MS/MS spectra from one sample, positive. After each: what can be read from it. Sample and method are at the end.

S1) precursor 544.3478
{107.0856, 15} (C8H11+)
{135.0804, 15}
{145.1012, 16}
{171.1381, 18} (C10H19O2+)
{204.1379, 17} (C13H18NO+)
{405.2429, 45}
{413.2719, 20}
{423.2536, 89}
{441.2641, 100} (C27H37O5+)
{459.2744, 85} (C27H39O6+)
{473.2913, 24} (C28H41O6+)
{477.2857, 42} (C27H41O7+)
{491.3028, 24}
{495.2943, 16} (C27H43O8+)
Assignment: Likely formula C28H46O9 ([M+NH4]+, ion C28H50NO9+). Estimated probability 0.96. Retention 511 s.

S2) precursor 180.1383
{96.0809, 1}
{105.0701, 1}
{106.0732, 1}
{110.0599, 1}
{111.0680, 1}
{120.0890, 1}
{124.0758, 17} (C7H10NO+)
{136.0760, 1}
{137.0836, 14} (C8H11NO+•)
{138.0550, 1}
{138.0914, 2} (C8H12NO+)
{138.1279, 1}
{152.1068, 1}
{180.1384, 100} (C11H18NO+ (precursor))
Assignment: The ion is C11H18NO+. Estimated probability 1.00. Retention 515 s.

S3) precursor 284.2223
{81.0701, 17} (C6H9+)
{93.0701, 26} (C7H9+)
{95.0857, 19} (C7H11+)
{107.0857, 21} (C8H11+)
{121.1013, 39}
{133.1013, 23}
{135.1169, 19} (C10H15+)
{147.1170, 28} (C11H15+)
{203.1797, 38} (C15H23+)
{213.1640, 18} (C16H21+)
{221.1902, 21} (C15H25O+)
{249.1851, 100} (C16H25O2+)
{267.1958, 29} (C16H27O3+)
{284.2209, 21} (C16H30NO3+ (precursor))
Assignment: The ion is C16H30NO3+. Estimated probability 1.00. Retention 517 s.

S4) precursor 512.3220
{81.0703, 23} (C6H9+)
{95.0855, 29} (C7H11+)
{107.0854, 34} (C8H11+)
{109.1012, 22} (C8H13+)
{119.0857, 26} (C9H11+)
{123.0805, 22} (C8H11O+)
{133.1015, 26}
{135.0807, 23}
{405.2426, 48}
{423.2528, 90} (C27H35O4+)
{441.2634, 100} (C27H37O5+)
{459.2751, 89} (C27H39O6+)
{477.2868, 70}
{495.2985, 42}
Assignment: Likely formula C27H42O8 ([M+NH4]+, ion C27H46NO8+). Estimated probability 0.98. Retention 524 s.

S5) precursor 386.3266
{81.0701, 51} (C6H9+)
{93.0701, 39} (C7H9+)
{95.0856, 60} (C7H11+)
{107.0857, 34} (C8H11+)
{109.1013, 40} (C8H13+)
{119.0856, 26} (C9H11+)
{121.1011, 51}
{135.1169, 42} (C10H15+)
{149.1330, 25} (C11H17+)
{297.2423, 100} (C18H33O3+)
{315.2683, 50} (C22H35O+)
{333.2789, 84} (C22H37O2+)
{350.3059, 71} (C22H40NO2+)
{386.3264, 48} (C22H44NO4+ (precursor))
Assignment: The ion is C22H44NO4+. Estimated probability 0.93. Retention 527 s.

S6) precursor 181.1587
{79.0544, 29} (C6H7+)
{81.0702, 58} (C6H9+)
{83.0857, 45} (C6H11+)
{93.0701, 46} (C7H9+)
{95.0857, 44} (C7H11+)
{97.1012, 26} (C7H13+)
{107.0857, 67} (C8H11+)
{121.1014, 71}
{125.0601, 25}
{135.1168, 32} (C10H15+)
{149.0962, 40}
{163.1118, 48}
{163.1483, 86} (C12H19+)
{181.1588, 100} (C12H21O+ (precursor))
Assignment: The ion is C12H21O+. Estimated probability 1.00. Retention 537 s.

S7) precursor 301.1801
{81.0700, 11} (C6H9+)
{93.0700, 13} (C7H9+)
{95.0855, 15} (C7H11+)
{107.0856, 11} (C8H11+)
{119.0855, 13} (C9H11+)
{121.1011, 11}
{145.1013, 11}
{183.1175, 12} (C14H15+)
{197.1325, 11} (C15H17+)
{199.1120, 11} (C14H15O+)
{237.1641, 14} (C18H21+)
{255.1743, 11} (C18H23O+)
{283.1691, 45} (C19H23O2+)
{301.1797, 100} (C19H25O3+ (precursor))
Assignment: The ion is C19H25O3+. Estimated probability 1.00. Retention 539 s.

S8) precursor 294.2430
{81.0702, 22} (C6H9+)
{93.0703, 18} (C7H9+)
{95.0493, 68} (C6H7O+)
{95.0856, 20} (C7H11+)
{107.0857, 20} (C8H11+)
{119.0857, 14} (C9H11+)
{121.1012, 14}
{133.1013, 18}
{171.1381, 14} (C10H19O2+)
{259.1695, 38}
{277.1440, 18}
{277.1807, 29}
{277.2166, 100} (C18H29O2+)
{294.2410, 24} (C18H32NO2+ (precursor))
Assignment: The ion is C18H32NO2+. Estimated probability 1.00. Retention 544 s.

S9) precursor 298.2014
{95.0859, 2} (C7H11+)
{99.0806, 3} (C6H11O+)
{150.0914, 3} (C9H12NO+)
{152.0708, 22} (C8H10NO2+)
{168.1021, 35} (C9H14NO2+)
{170.0812, 8} (C8H12NO3+)
{179.1432, 16} (C12H19O+)
{220.1699, 2} (C14H22NO+)
{235.1697, 5} (C15H23O2+)
{249.1494, 2} (C15H21O3+)
{263.1646, 3} (C16H23O3+)
{266.1754, 22} (C15H24NO3+)
{281.1752, 3} (C16H25O4+)
{298.2018, 100} (C16H28NO4+ (precursor))
Assignment: The ion is C16H28NO4+. Estimated probability 0.99. Retention 547 s.

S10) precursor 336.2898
{81.0701, 4} (C6H9+)
{95.0493, 2} (C6H7O+)
{95.0855, 2}
{98.0965, 53} (C6H12N+)
{107.0859, 2}
{116.1071, 58} (C6H14NO+)
{119.0858, 2}
{145.1015, 2}
{273.1851, 4}
{283.1696, 3}
{301.1800, 7}
{318.2794, 5} (C21H36NO+)
{319.1908, 7}
{336.2898, 100} (C21H38NO2+ (precursor))
Assignment: Likely formula C21H37NO2 ([M+H]+, ion C21H38NO2+). Estimated probability 0.95. Retention 550 s.

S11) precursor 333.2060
{93.0700, 19} (C7H9+)
{95.0857, 18} (C7H11+)
{107.0857, 25} (C8H11+)
{119.0858, 19} (C9H11+)
{121.1014, 17}
{133.1011, 19}
{135.0803, 18}
{145.1010, 20}
{159.1169, 19} (C12H15+)
{171.1168, 17} (C13H15+)
{297.1852, 19} (C20H25O2+)
{315.1593, 17}
{315.1959, 35} (C20H27O3+)
{333.2067, 100} (C20H29O4+ (precursor))
Assignment: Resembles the [M+H-H2O]+ spectrum of 12,15-dihydroxy-7-methyl-8-oxabicyclo[11.3.0]hexadeca-2,10-dien-9-one (CC1CCCC=CC2CC(O)CC2C(O)C=CC(=O)O1, m/z 263.1642); the precursor differs by +C4H6O. That gives C20H29O4+. The formula is firmer than the structure. Retention 550 s.

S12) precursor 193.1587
{81.0701, 33} (C6H9+)
{91.0543, 15} (C7H7+)
{93.0700, 26} (C7H9+)
{95.0856, 49} (C7H11+)
{105.0700, 18} (C8H9+)
{107.0856, 20} (C8H11+)
{109.1013, 27} (C8H13+)
{119.0857, 37} (C9H11+)
{133.1013, 39}
{135.1169, 14} (C10H15+)
{147.1170, 21} (C11H15+)
{149.1327, 21} (C11H17+)
{175.1483, 100} (C13H19+)
{193.1591, 100} (C13H21O+ (precursor))
Assignment: Level 3: related to the [M+H-2H2O]+ ion of 12-Hydroxy lauric acid, O=C(O)CCCCCCCCCCCO, with +C (+12.0000 Da). Ion formula C13H21O+. The scaffold is a hypothesis. Retention 552 s.

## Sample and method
Source given for the study: Ocean Environmental Samples
Instrument: Q Exactive
Method: Q Exactive
Study: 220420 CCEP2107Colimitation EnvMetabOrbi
Tags: Ocean
